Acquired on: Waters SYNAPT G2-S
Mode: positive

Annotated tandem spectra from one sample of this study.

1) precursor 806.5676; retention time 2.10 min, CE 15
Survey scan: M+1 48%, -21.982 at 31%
{"data": [[125.000, 577, "C2H6O4P+"], [184.074, 10000, "C5H15NO4P+"], [185.077, 512], [806.568, 1605, "C46H81NO8P+ (precursor)"]]}
Identity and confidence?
Likely formula C46H80NO8P ([M+H]+, ion C46H81NO8P+). Class: Glycerophospholipids.

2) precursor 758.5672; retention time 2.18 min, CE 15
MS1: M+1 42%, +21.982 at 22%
{"data": [[125.000, 655, "C2H6O4P+"], [184.074, 10000, "C5H15NO4P+"], [185.077, 532], [758.567, 1244, "C42H81NO8P+ (precursor)"]]}
What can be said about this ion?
Lipid PC 34:2 (C42H80NO8P, [M+H]+); chains and positions are not fixed.

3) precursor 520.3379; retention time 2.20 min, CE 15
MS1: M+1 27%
{"data": [[104.107, 1852, "C5H14NO+"], [125.000, 1650, "C2H6O4P+"], [148.004, 331], [166.062, 390], [184.074, 10000, "C5H15NO4P+"], [185.078, 411], [506.359, 230], [520.337, 839, "C26H51NO7P+ (precursor)"]]}
Best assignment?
Lipid: LPC 18:2 (C26H50NO7P, [M+H]+).

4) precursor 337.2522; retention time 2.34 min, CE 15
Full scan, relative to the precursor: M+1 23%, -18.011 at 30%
{"data": [[119.086, 2502, "C9H11+"], [143.086, 3650, "C11H11+"], [157.101, 2917, "C12H13+"], [159.117, 3757, "C12H15+"], [169.101, 2634, "C13H13+"], [183.117, 2673, "C14H15+"], [209.132, 3948, "C16H17+"], [223.147, 2588, "C17H19+"], [319.241, 4399, "C24H31+"], [337.252, 10000, "C24H33O+ (precursor)"]]}
Annotation?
Best ion formula, uncertain: C24H33O+.

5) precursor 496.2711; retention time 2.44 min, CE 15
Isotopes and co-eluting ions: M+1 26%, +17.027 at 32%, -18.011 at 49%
{"data": [[126.022, 10000, "C2H8NO3S+"], [157.101, 2052, "C12H13+"], [159.117, 2646, "C12H15+"], [184.073, 8135, "C9H12O4+•"], [317.226, 2478, "C24H29+"], [335.237, 5366, "C24H31O+"], [337.252, 3062, "C24H33O+"], [353.247, 2180, "C24H33O2+"], [355.262, 2136, "C24H35O2+"], [480.276, 2917]]}
What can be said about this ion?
Level 4: C26H42NO6S+.
